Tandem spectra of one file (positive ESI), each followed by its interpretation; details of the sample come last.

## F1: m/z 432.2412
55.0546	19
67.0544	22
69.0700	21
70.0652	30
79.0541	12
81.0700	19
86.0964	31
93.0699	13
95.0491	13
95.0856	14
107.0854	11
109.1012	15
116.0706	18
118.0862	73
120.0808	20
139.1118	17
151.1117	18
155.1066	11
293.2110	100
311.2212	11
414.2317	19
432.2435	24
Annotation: Tentative composition C21H38NO6S+. This ion alone may not settle the call. Confidence 0.84. Retention 149 s.
Peaks:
- m/z 55.0546 C4H7+
- m/z 67.0544 C5H7+
- m/z 69.0700 C5H9+
- m/z 70.0652 C4H8N+
- m/z 79.0541 C6H7+
- m/z 81.0700 C6H9+
- m/z 86.0964 C5H12N+
- m/z 93.0699 C7H9+
- m/z 95.0491 C6H7O+
- m/z 95.0856 C7H11+
- m/z 107.0854 C8H11+
- m/z 109.1012 C8H13+
- m/z 116.0706 C5H10NO2+
- m/z 118.0862 C5H12NO2+
- m/z 120.0808 C8H10N+
- m/z 139.1118 C9H15O+
- m/z 151.1117 C10H15O+
- m/z 155.1066 C9H15O2+
- m/z 293.2110 C18H29O3+
- m/z 311.2212 C18H31O4+
- m/z 414.2317 C21H36NO5S+ loss of H2O
- m/z 432.2435 C21H38NO6S+ precursor

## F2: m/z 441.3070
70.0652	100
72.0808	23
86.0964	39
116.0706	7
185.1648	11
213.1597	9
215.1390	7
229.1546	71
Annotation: Likely formula C22H40N4O5 ([M+H]+, ion C22H41N4O5+). Confidence 1.00. Retention 142 s.
Peaks:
- m/z 70.0652 C4H8N+
- m/z 72.0808 C4H10N+
- m/z 86.0964 C5H12N+
- m/z 116.0706 C5H10NO2+
- m/z 185.1648 C10H21N2O+
- m/z 213.1597 C11H21N2O2+
- m/z 215.1390 C10H19N2O3+
- m/z 229.1546 C11H21N2O3+

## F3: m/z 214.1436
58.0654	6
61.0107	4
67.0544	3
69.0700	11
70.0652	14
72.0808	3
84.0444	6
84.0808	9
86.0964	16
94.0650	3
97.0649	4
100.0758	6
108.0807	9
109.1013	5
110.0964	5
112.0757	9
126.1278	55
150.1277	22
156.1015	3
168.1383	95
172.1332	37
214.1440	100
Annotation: Likely formula C11H19NO3 ([M+H]+, ion C11H20NO3+). Confidence 0.96. Retention 154 s.
Peaks:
- m/z 58.0654 C3H8N+
- m/z 69.0700 C5H9+
- m/z 70.0652 C4H8N+
- m/z 84.0444 C4H6NO+
- m/z 84.0808 C5H10N+
- m/z 86.0964 C5H12N+
- m/z 100.0758 C5H10NO+
- m/z 108.0807 C7H10N+
- m/z 109.1013 C8H13+
- m/z 110.0964 C7H12N+
- m/z 112.0757 C6H10NO+
- m/z 126.1278 C8H16N+ loss of C3H4O3
- m/z 150.1277 C10H16N+ loss of CH2O2 + H2O
- m/z 168.1383 C10H18NO+ loss of CH2O2
- m/z 172.1332 C9H18NO2+ loss of C2H2O
- m/z 214.1440 C11H20NO3+ precursor
Ranked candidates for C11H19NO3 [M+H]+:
- 4-methyl-2-[[(Z)-4-oxopent-2-en-2-yl]amino]pentanoic acid, CC(=O)C=C(C)NC(CC(C)C)C(=O)O: 0.30
- CCC(C)C(NC(C)=CC(C)=O)C(=O)O (in silico): 0.03
- not listed: 0.67

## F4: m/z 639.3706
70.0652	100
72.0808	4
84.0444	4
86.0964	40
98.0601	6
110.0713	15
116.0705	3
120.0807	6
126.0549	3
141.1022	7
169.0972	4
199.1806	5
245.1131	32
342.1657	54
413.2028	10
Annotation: Likely formula C30H50N6O9 ([M+H]+, ion C30H51N6O9+). Confidence 0.94. Retention 136 s.
Peaks:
- m/z 70.0652 C4H8N+
- m/z 72.0808 C4H10N+
- m/z 84.0444 C4H6NO+
- m/z 86.0964 C5H12N+
- m/z 98.0601 C5H8NO+
- m/z 110.0713 C5H8N3+
- m/z 120.0807 C8H10N+
- m/z 141.1022 C7H13N2O+
- m/z 169.0972 C8H13N2O2+
- m/z 199.1806 C11H23N2O+
- m/z 245.1131 C10H17N2O5+
- m/z 342.1657 C15H24N3O6+
- m/z 413.2028 C18H29N4O7+

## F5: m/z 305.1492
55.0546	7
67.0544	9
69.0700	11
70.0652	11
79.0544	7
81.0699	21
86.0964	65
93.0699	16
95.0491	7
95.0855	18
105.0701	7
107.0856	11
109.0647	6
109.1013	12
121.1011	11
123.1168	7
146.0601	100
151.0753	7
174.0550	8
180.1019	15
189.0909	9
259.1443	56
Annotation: Likely formula C16H20N2O4 ([M+H]+, ion C16H21N2O4+). Class: Carboxylic acids and derivatives. Confidence 0.94. Retention 150 s.
Peaks:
- m/z 55.0546 C4H7+
- m/z 67.0544 C5H7+
- m/z 69.0700 C5H9+
- m/z 70.0652 C4H8N+
- m/z 79.0544 C6H7+
- m/z 81.0699 C6H9+
- m/z 86.0964 C5H12N+
- m/z 93.0699 C7H9+
- m/z 95.0491 C6H7O+
- m/z 95.0855 C7H11+
- m/z 105.0701 C8H9+
- m/z 107.0856 C8H11+
- m/z 109.0647 C7H9O+
- m/z 109.1013 C8H13+
- m/z 121.1011 C9H13+
- m/z 123.1168 C9H15+
- m/z 146.0601 C9H8NO+
- m/z 151.0753 C9H11O2+
- m/z 174.0550 C10H8NO2+
- m/z 180.1019 C10H14NO2+
- m/z 189.0909 C12H13O2+
- m/z 259.1443 C15H19N2O2+ loss of CH2O2
Ranked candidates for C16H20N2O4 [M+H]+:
- CCC(C)C(NC(=O)CC1C(=O)Nc2ccccc21)C(=O)O (in silico): 0.12
- not listed: 0.88

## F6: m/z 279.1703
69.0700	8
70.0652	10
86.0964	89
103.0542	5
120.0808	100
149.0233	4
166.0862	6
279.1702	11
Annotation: [M+H]+, C15H22N2O3, CC(C)CC(N)C(=O)NC(Cc1ccccc1)C(=O)O, H-Leu-Phe-OH [level 2] Isomers are not excluded. Retention 144 s.
Peaks:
- m/z 69.0700 C5H9+
- m/z 70.0652 C4H8N+
- m/z 86.0964 C5H12N+
- m/z 120.0808 C8H10N+
- m/z 149.0233 C8H5O3+
- m/z 166.0862 C9H12NO2+
- m/z 279.1702 C15H23N2O3+ precursor

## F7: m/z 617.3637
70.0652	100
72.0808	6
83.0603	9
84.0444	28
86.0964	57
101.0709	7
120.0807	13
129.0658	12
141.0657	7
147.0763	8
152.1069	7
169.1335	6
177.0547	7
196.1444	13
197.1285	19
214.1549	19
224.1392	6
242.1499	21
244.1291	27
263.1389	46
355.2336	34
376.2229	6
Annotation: Likely formula C31H48N6O7 ([M+H]+, ion C31H49N6O7+). Class: Polypeptides. Confidence 0.91. Retention 153 s.
Peaks:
- m/z 70.0652 C4H8N+
- m/z 72.0808 C4H10N+
- m/z 83.0603 C4H7N2+
- m/z 84.0444 C4H6NO+
- m/z 86.0964 C5H12N+
- m/z 101.0709 C4H9N2O+
- m/z 120.0807 C8H10N+
- m/z 129.0658 C5H9N2O2+
- m/z 141.0657 C6H9N2O2+
- m/z 147.0763 C5H11N2O3+
- m/z 152.1069 C9H14NO+
- m/z 169.1335 C9H17N2O+
- m/z 177.0547 C10H9O3+
- m/z 196.1444 C10H18N3O+
- m/z 197.1285 C10H17N2O2+
- m/z 214.1549 C10H20N3O2+
- m/z 224.1392 C11H18N3O2+
- m/z 242.1499 C11H20N3O3+
- m/z 244.1291 C10H18N3O4+
- m/z 263.1389 C14H19N2O3+
- m/z 355.2336 C17H31N4O4+
- m/z 376.2229 C20H30N3O4+

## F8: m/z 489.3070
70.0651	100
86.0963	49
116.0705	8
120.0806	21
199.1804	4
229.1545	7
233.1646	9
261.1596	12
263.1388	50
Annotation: Ion formula C26H41N4O5+; adduct and structure open. Class: Polypeptides. Confidence 0.97. Retention 148 s.
Peaks:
- m/z 70.0651 C4H8N+
- m/z 86.0963 C5H12N+
- m/z 116.0705 C5H10NO2+
- m/z 120.0806 C8H10N+
- m/z 229.1545 C11H21N2O3+
- m/z 233.1646 C14H21N2O+
- m/z 261.1596 C15H21N2O2+
- m/z 263.1388 C14H19N2O3+

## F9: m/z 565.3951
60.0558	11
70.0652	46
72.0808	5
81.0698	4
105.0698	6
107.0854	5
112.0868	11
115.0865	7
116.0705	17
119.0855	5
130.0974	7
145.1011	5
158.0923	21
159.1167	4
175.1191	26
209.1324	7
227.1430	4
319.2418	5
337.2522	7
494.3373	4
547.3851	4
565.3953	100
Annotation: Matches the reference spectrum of Arg-CA. Formula C30H52N4O6, ion [M+H]+, structure CC(CCC(=O)NC(CCCN=C(N)N)C(=O)O)C1CCC2C3C(O)CC4CC(O)CCC4(C)C3CC(O)C12C. A positional isomer or stereoisomer could give the same spectrum. Retention 150 s.
Peaks:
- m/z 70.0652 C4H8N+
- m/z 72.0808 C4H10N+
- m/z 81.0698 C6H9+
- m/z 105.0698 C8H9+
- m/z 107.0854 C8H11+
- m/z 112.0868 C5H10N3+
- m/z 115.0865 C5H11N2O+
- m/z 116.0705 C5H10NO2+
- m/z 119.0855 C9H11+
- m/z 130.0974 C5H12N3O+
- m/z 145.1011 C11H13+
- m/z 158.0923 C6H12N3O2+ (*C(CCCN=C(N)N)C(=O)O)
- m/z 159.1167 C12H15+
- m/z 175.1191 C6H15N4O2+ (*NC(CCCN=C(N)N)C(=O)O)
- m/z 209.1324 C16H17+
- m/z 227.1430 C16H19O+
- m/z 494.3373 C30H44N3O3+ loss of H9NO3
- m/z 547.3851 C30H51N4O5+ loss of H2O
- m/z 565.3953 C30H53N4O6+ precursor

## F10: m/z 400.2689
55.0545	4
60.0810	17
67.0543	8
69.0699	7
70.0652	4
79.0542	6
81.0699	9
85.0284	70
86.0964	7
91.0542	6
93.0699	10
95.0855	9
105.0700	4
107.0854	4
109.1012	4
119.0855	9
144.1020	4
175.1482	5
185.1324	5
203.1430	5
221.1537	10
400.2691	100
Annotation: CAR 14:2;O2, C21H37NO6, [M+H]+; acylcarnitine by its class-specific fragments. Retention 154 s.
Peaks:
- m/z 55.0545 C4H7+
- m/z 60.0810 C3H10N+
- m/z 67.0543 C5H7+
- m/z 69.0699 C5H9+
- m/z 70.0652 C4H8N+
- m/z 79.0542 C6H7+
- m/z 81.0699 C6H9+
- m/z 85.0284 C4H5O2+
- m/z 86.0964 C5H12N+
- m/z 91.0542 C7H7+
- m/z 93.0699 C7H9+
- m/z 95.0855 C7H11+
- m/z 105.0700 C8H9+
- m/z 107.0854 C8H11+
- m/z 109.1012 C8H13+
- m/z 119.0855 C9H11+
- m/z 144.1020 C7H14NO2+
- m/z 175.1482 C13H19+
- m/z 185.1324 C14H17+
- m/z 203.1430 C14H19O+
- m/z 221.1537 C14H21O2+
- m/z 400.2691 C21H38NO6+ precursor

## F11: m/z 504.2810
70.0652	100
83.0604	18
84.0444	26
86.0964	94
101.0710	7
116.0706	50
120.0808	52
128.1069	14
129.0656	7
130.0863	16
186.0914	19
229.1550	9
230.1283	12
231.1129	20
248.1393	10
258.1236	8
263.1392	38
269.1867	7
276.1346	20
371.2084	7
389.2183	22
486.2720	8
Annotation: Likely formula C25H37N5O6 ([M+H]+, ion C25H38N5O6+). Confidence 0.97. Retention 154 s.
Peaks:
- m/z 70.0652 C4H8N+
- m/z 83.0604 C4H7N2+
- m/z 84.0444 C4H6NO+
- m/z 86.0964 C5H12N+
- m/z 101.0710 C4H9N2O+
- m/z 116.0706 C5H10NO2+
- m/z 120.0808 C8H10N+
- m/z 128.1069 C7H14NO+
- m/z 129.0656 C5H9N2O2+
- m/z 130.0863 C6H12NO2+
- m/z 186.0914 C12H12NO+
- m/z 229.1550 C11H21N2O3+
- m/z 230.1283 C13H16N3O+
- m/z 231.1129 C13H15N2O2+
- m/z 248.1393 C13H18N3O2+
- m/z 258.1236 C14H16N3O2+
- m/z 263.1392 C14H19N2O3+
- m/z 269.1867 C14H25N2O3+
- m/z 276.1346 C14H18N3O3+
- m/z 371.2084 C20H27N4O3+
- m/z 389.2183 C20H29N4O4+
- m/z 486.2720 C25H36N5O5+ loss of H2O
Ranked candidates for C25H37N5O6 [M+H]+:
- CCC(C)C(NC(=O)C(Cc1ccccc1)NC(=O)C(N)CCC(N)=O)C(=O)N1CCCC1C(=O)O (in silico): 0.09
- CC(C)CC(NC(=O)C(Cc1ccccc1)NC(=O)C(N)CCC(N)=O)C(=O)N1CCCC1C(=O)O (in silico): 0.06
- not listed: 0.85

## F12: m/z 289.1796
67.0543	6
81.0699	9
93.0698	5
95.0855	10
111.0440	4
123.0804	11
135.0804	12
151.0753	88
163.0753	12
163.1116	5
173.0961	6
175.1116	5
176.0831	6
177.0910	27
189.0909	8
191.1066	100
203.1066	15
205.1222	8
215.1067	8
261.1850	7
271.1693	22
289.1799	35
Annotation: Ion formula C18H25O3+; adduct and structure open. Confidence 0.99. Retention 154 s.
Peaks:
- m/z 67.0543 C5H7+
- m/z 81.0699 C6H9+
- m/z 93.0698 C7H9+
- m/z 95.0855 C7H11+
- m/z 111.0440 C6H7O2+
- m/z 123.0804 C8H11O+
- m/z 135.0804 C9H11O+
- m/z 151.0753 C9H11O2+
- m/z 163.0753 C10H11O2+
- m/z 163.1116 C11H15O+
- m/z 173.0961 C12H13O+
- m/z 175.1116 C12H15O+
- m/z 177.0910 C11H13O2+
- m/z 189.0909 C12H13O2+
- m/z 191.1066 C12H15O2+ loss of C6H10O
- m/z 203.1066 C13H15O2+ loss of C5H10O
- m/z 205.1222 C13H17O2+ loss of C5H8O
- m/z 215.1067 C14H15O2+ loss of C4H10O
- m/z 261.1850 C17H25O2+ loss of CO
- m/z 271.1693 C18H23O2+ loss of H2O
- m/z 289.1799 C18H25O3+ precursor

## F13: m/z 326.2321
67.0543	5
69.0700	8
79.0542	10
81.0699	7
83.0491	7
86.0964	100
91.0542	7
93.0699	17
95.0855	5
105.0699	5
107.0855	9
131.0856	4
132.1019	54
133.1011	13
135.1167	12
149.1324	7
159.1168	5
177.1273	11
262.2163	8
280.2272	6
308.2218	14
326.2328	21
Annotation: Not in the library, but it fragments like JA-L-Ile (CCC=CCC1C(=O)CCC1CC(=O)NC(C(=O)O)C(C)CC) offset by +2.0157 = +H2. Ion C18H32NO4+, neutral C18H31NO4. The scaffold is a hypothesis. Retention 154 s.
Peaks:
- m/z 67.0543 C5H7+
- m/z 69.0700 C5H9+
- m/z 79.0542 C6H7+
- m/z 81.0699 C6H9+
- m/z 83.0491 C5H7O+
- m/z 86.0964 C5H12N+
- m/z 91.0542 C7H7+
- m/z 93.0699 C7H9+
- m/z 95.0855 C7H11+
- m/z 105.0699 C8H9+
- m/z 107.0855 C8H11+
- m/z 131.0856 C10H11+
- m/z 132.1019 C6H14NO2+
- m/z 133.1011 C10H13+
- m/z 135.1167 C10H15+
- m/z 149.1324 C11H17+
- m/z 177.1273 C12H17O+
- m/z 262.2163 C17H28NO+ loss of CH2O2 + H2O
- m/z 280.2272 C17H30NO2+ loss of CH2O2
- m/z 308.2218 C18H30NO3+ loss of H2O
- m/z 326.2328 C18H32NO4+ precursor

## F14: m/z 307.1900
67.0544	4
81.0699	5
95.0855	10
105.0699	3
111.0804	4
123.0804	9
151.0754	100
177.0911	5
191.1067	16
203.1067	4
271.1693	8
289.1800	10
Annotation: Ion formula C18H27O4+; adduct and structure open. Confidence 1.00. Retention 154 s.
Peaks:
- m/z 81.0699 C6H9+
- m/z 95.0855 C7H11+
- m/z 123.0804 C8H11O+
- m/z 151.0754 C9H11O2+
- m/z 177.0911 C11H13O2+
- m/z 191.1067 C12H15O2+
- m/z 203.1067 C13H15O2+
- m/z 271.1693 C18H23O2+ loss of 2 H2O
- m/z 289.1800 C18H25O3+ loss of H2O

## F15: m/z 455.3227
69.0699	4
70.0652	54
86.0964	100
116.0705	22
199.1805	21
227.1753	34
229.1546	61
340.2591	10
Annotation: Likely formula C23H42N4O5 ([M+H]+, ion C23H43N4O5+). Class: Polypeptides. Confidence 0.98. Retention 144 s.
Peaks:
- m/z 70.0652 C4H8N+
- m/z 86.0964 C5H12N+
- m/z 116.0705 C5H10NO2+
- m/z 199.1805 C11H23N2O+
- m/z 227.1753 C12H23N2O2+
- m/z 229.1546 C11H21N2O3+
- m/z 340.2591 C18H34N3O3+

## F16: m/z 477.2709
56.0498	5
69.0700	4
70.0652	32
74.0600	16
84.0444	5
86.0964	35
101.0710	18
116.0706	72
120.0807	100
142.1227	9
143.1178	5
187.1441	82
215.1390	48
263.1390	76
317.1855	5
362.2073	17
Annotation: Likely formula C24H36N4O6 ([M+H]+, ion C24H37N4O6+). Class: Polypeptides. Confidence 1.00. Retention 152 s.
Peaks:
- m/z 56.0498 C3H6N+
- m/z 69.0700 C5H9+
- m/z 70.0652 C4H8N+
- m/z 74.0600 C3H8NO+
- m/z 84.0444 C4H6NO+
- m/z 86.0964 C5H12N+
- m/z 101.0710 C4H9N2O+
- m/z 116.0706 C5H10NO2+
- m/z 120.0807 C8H10N+
- m/z 142.1227 C8H16NO+
- m/z 143.1178 C7H15N2O+
- m/z 187.1441 C9H19N2O2+
- m/z 215.1390 C10H19N2O3+
- m/z 263.1390 C14H19N2O3+
- m/z 317.1855 C18H25N2O3+
- m/z 362.2073 C19H28N3O4+
Ranked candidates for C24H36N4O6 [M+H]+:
- CCC(C)C(NC(=O)C(N)C(C)O)C(=O)NC(Cc1ccccc1)C(=O)N1CCCC1C(=O)O (in silico): 0.19
- CC(C)CC(NC(=O)C(N)C(C)O)C(=O)NC(Cc1ccccc1)C(=O)N1CCCC1C(=O)O (in silico): 0.03
- not listed: 0.78

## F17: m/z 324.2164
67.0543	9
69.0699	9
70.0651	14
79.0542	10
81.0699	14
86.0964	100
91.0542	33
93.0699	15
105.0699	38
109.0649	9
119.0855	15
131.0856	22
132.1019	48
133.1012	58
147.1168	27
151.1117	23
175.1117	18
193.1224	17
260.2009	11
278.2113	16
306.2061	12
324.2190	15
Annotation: Level 3: C18H29NO4 | [M+H]+ | JA-L-Ile or isomer | CCC=CCC1C(=O)CCC1CC(=O)NC(C(=O)O)C(C)CC. Retention 146 s.
Peaks:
- m/z 67.0543 C5H7+
- m/z 69.0699 C5H9+
- m/z 79.0542 C6H7+
- m/z 81.0699 C6H9+
- m/z 86.0964 C5H12N+
- m/z 91.0542 C7H7+
- m/z 93.0699 C7H9+
- m/z 105.0699 C8H9+
- m/z 109.0649 C7H9O+
- m/z 119.0855 C9H11+
- m/z 131.0856 C10H11+
- m/z 132.1019 C6H14NO2+
- m/z 133.1012 C10H13+
- m/z 147.1168 C11H15+
- m/z 151.1117 C10H15O+
- m/z 175.1117 C12H15O+
- m/z 193.1224 C12H17O2+
- m/z 260.2009 C17H26NO+ loss of CH2O2 + H2O
- m/z 278.2113 C17H28NO2+ loss of CH2O2
- m/z 306.2061 C18H28NO3+ loss of H2O
- m/z 324.2190 C18H30NO4+ precursor

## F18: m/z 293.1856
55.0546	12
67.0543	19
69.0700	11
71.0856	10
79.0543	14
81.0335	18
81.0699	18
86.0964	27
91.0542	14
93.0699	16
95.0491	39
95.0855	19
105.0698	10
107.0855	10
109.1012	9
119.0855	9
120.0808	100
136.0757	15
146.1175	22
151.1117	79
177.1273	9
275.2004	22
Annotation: Likely formula C16H24N2O3 ([M+H]+, ion C16H25N2O3+). Class: Carboxylic acids and derivatives. Confidence 0.96. Retention 149 s.
Peaks:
- m/z 55.0546 C4H7+
- m/z 67.0543 C5H7+
- m/z 69.0700 C5H9+
- m/z 71.0856 C5H11+
- m/z 79.0543 C6H7+
- m/z 81.0335 C5H5O+
- m/z 81.0699 C6H9+
- m/z 86.0964 C5H12N+
- m/z 91.0542 C7H7+
- m/z 93.0699 C7H9+
- m/z 95.0491 C6H7O+
- m/z 95.0855 C7H11+
- m/z 105.0698 C8H9+
- m/z 107.0855 C8H11+
- m/z 109.1012 C8H13+
- m/z 119.0855 C9H11+
- m/z 120.0808 C8H10N+
- m/z 136.0757 C8H10NO+
- m/z 146.1175 C7H16NO2+
- m/z 151.1117 C10H15O+
- m/z 177.1273 C12H17O+

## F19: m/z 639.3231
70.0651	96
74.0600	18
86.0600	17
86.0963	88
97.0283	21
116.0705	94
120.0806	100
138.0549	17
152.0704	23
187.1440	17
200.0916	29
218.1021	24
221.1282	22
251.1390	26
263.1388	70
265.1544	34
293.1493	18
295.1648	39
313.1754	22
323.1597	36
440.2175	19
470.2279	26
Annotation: Likely formula C30H46N4O11 ([M+H]+, ion C30H47N4O11+). Confidence 0.96. Retention 140 s.
Peaks:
- m/z 70.0651 C4H8N+
- m/z 74.0600 C3H8NO+
- m/z 86.0600 C4H8NO+
- m/z 86.0963 C5H12N+
- m/z 97.0283 C5H5O2+
- m/z 116.0705 C5H10NO2+
- m/z 120.0806 C8H10N+
- m/z 138.0549 C7H8NO2+
- m/z 152.0704 C8H10NO2+
- m/z 187.1440 C9H19N2O2+
- m/z 200.0916 C9H14NO4+
- m/z 218.1021 C9H16NO5+
- m/z 221.1282 C12H17N2O2+
- m/z 251.1390 C13H19N2O3+
- m/z 263.1388 C14H19N2O3+
- m/z 265.1544 C14H21N2O3+
- m/z 293.1493 C15H21N2O4+
- m/z 295.1648 C15H23N2O4+
- m/z 313.1754 C15H25N2O5+
- m/z 323.1597 C16H23N2O5+
Ranked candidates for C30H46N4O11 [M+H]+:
- CCC(C)C(NC(=O)C(NCC(=O)C(O)C(O)C(O)CO)C(C)O)C(=O)NC(Cc1ccccc1)C(=O)N1CCCC1C(=O)O (in silico): 0.22
- not listed: 0.78

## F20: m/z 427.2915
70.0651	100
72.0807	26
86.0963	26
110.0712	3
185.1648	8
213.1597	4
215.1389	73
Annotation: Likely formula C21H38N4O5 ([M+H]+, ion C21H39N4O5+). Confidence 1.00. Retention 138 s.
Peaks:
- m/z 70.0651 C4H8N+
- m/z 72.0807 C4H10N+
- m/z 86.0963 C5H12N+
- m/z 185.1648 C10H21N2O+
- m/z 215.1389 C10H19N2O3+
Ranked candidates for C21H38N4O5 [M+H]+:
- CC(C)CC(NC(=O)C(N)C(C)C)C(=O)N1CCCC1C(=O)NC(C(=O)O)C(C)C: 0.15
- CCC(C)C(NC(=O)C(N)C(C)C)C(=O)N1CCCC1C(=O)NC(C(=O)O)C(C)C (in silico): 0.07
- not listed: 0.78

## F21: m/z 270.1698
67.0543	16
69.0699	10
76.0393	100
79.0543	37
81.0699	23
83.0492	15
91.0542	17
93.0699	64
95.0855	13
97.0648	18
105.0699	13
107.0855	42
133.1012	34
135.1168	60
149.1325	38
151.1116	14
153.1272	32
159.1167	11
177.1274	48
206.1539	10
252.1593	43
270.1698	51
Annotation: Likely formula C14H23NO4 ([M+H]+, ion C14H24NO4+). Confidence 0.71. Retention 146 s.
Peaks:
- m/z 67.0543 C5H7+
- m/z 69.0699 C5H9+
- m/z 76.0393 C2H6NO2+
- m/z 79.0543 C6H7+
- m/z 81.0699 C6H9+
- m/z 83.0492 C5H7O+
- m/z 91.0542 C7H7+
- m/z 93.0699 C7H9+
- m/z 95.0855 C7H11+
- m/z 97.0648 C6H9O+
- m/z 105.0699 C8H9+
- m/z 107.0855 C8H11+
- m/z 133.1012 C10H13+
- m/z 135.1168 C10H15+
- m/z 149.1325 C11H17+
- m/z 151.1116 C10H15O+
- m/z 153.1272 C10H17O+
- m/z 159.1167 C12H15+
- m/z 177.1274 C12H17O+ loss of C2H7NO3
- m/z 206.1539 C13H20NO+ loss of CH2O2 + H2O
- m/z 252.1593 C14H22NO3+ loss of H2O
- m/z 270.1698 C14H24NO4+ precursor
Ranked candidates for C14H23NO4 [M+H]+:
- CCCCCC1C(=O)CCC1CC(=O)NCC(=O)O (in silico): 0.12
- not listed: 0.88

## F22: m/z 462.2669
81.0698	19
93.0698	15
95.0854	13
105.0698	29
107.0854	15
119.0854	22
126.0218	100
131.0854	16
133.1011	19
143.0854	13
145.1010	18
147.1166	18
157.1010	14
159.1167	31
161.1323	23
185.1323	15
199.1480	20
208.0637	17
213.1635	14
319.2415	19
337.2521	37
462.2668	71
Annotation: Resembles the [M+H-2H2O]+ spectrum of Taurocholic acid (CC(CCC(=O)NCCS(=O)(=O)O)C1CCC2C3C(O)CC4CC(O)CCC4(C)C3CC(O)C12C, m/z 480.2778); the precursor differs by -H2O. Ion formula C26H40NO4S+. Retention 145 s.
Peaks:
- m/z 81.0698 C6H9+
- m/z 93.0698 C7H9+
- m/z 95.0854 C7H11+
- m/z 105.0698 C8H9+
- m/z 107.0854 C8H11+
- m/z 119.0854 C9H11+
- m/z 126.0218 C2H8NO3S+
- m/z 131.0854 C10H11+
- m/z 133.1011 C10H13+
- m/z 143.0854 C11H11+
- m/z 145.1010 C11H13+
- m/z 147.1166 C11H15+
- m/z 157.1010 C12H13+
- m/z 159.1167 C12H15+
- m/z 161.1323 C12H17+
- m/z 185.1323 C14H17+
- m/z 199.1480 C15H19+
- m/z 208.0637 C7H14NO4S+
- m/z 213.1635 C16H21+
- m/z 319.2415 C24H31+
- m/z 337.2521 C24H33O+
- m/z 462.2668 C26H40NO4S+ precursor

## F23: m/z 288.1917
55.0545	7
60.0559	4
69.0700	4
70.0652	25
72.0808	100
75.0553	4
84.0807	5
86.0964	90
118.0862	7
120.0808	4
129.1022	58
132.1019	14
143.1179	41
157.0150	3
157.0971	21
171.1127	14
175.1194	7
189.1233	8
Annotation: Likely formula C13H25N3O4 ([M+H]+, ion C13H26N3O4+). Class: Polypeptides. Confidence 0.98. Retention 142 s.
Peaks:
- m/z 55.0545 C4H7+
- m/z 69.0700 C5H9+
- m/z 70.0652 C4H8N+
- m/z 72.0808 C4H10N+
- m/z 75.0553 C2H7N2O+
- m/z 84.0807 C5H10N+
- m/z 86.0964 C5H12N+
- m/z 118.0862 C5H12NO2+
- m/z 129.1022 C6H13N2O+
- m/z 132.1019 C6H14NO2+
- m/z 143.1179 C7H15N2O+
- m/z 157.0971 C7H13N2O2+
- m/z 171.1127 C8H15N2O2+
- m/z 189.1233 C8H17N2O3+ loss of C5H9NO
Ranked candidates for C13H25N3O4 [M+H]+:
- Val-Gly-Ile, CCC(C)C(NC(=O)CNC(=O)C(N)C(C)C)C(=O)O: 0.36
- Val-Gly-Leu, CC(C)CC(NC(=O)CNC(=O)C(N)C(C)C)C(=O)O: 0.09
- not listed: 0.55

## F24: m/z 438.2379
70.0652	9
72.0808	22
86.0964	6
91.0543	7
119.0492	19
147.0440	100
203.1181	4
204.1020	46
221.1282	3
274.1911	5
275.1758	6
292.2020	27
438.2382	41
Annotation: Formula C25H31N3O4, ion [M+H]+. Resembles Dicoumaroyl Spermidine (O=C(C=Cc1ccc(O)cc1)NCCCCNCCCNC(=O)C=Cc1ccc(O)cc1) but not peak for peak; possibly an isomer. Class: Benzenoids > Benzene and substituted derivatives. Retention 150 s.
Peaks:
- m/z 72.0808 C4H10N+
- m/z 119.0492 C8H7O+
- m/z 147.0440 C9H7O2+
- m/z 203.1181 C12H15N2O+
- m/z 204.1020 C12H14NO2+
- m/z 221.1282 C12H17N2O2+
- m/z 274.1911 C16H24N3O+
- m/z 275.1758 C16H23N2O2+
- m/z 292.2020 C16H26N3O2+
- m/z 438.2382 C25H32N3O4+ precursor

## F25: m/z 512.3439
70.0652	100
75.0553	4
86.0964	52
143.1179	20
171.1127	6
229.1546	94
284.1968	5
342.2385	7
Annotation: Likely formula C25H45N5O6 ([M+H]+, ion C25H46N5O6+). Confidence 0.99. Retention 148 s.
Peaks:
- m/z 70.0652 C4H8N+
- m/z 86.0964 C5H12N+
- m/z 143.1179 C7H15N2O+
- m/z 171.1127 C8H15N2O2+
- m/z 229.1546 C11H21N2O3+
- m/z 284.1968 C14H26N3O3+
- m/z 342.2385 C17H32N3O4+

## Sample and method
Source: Mus musculus
Mass spectrometer: Q Exactive
Method: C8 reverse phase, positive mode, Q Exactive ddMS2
Treatment: Trypanosoma cruzi infection
Time: 12 days post infection
Material: small intestine contents
Study: Mice GIMap Small-Intestine Positive
Repository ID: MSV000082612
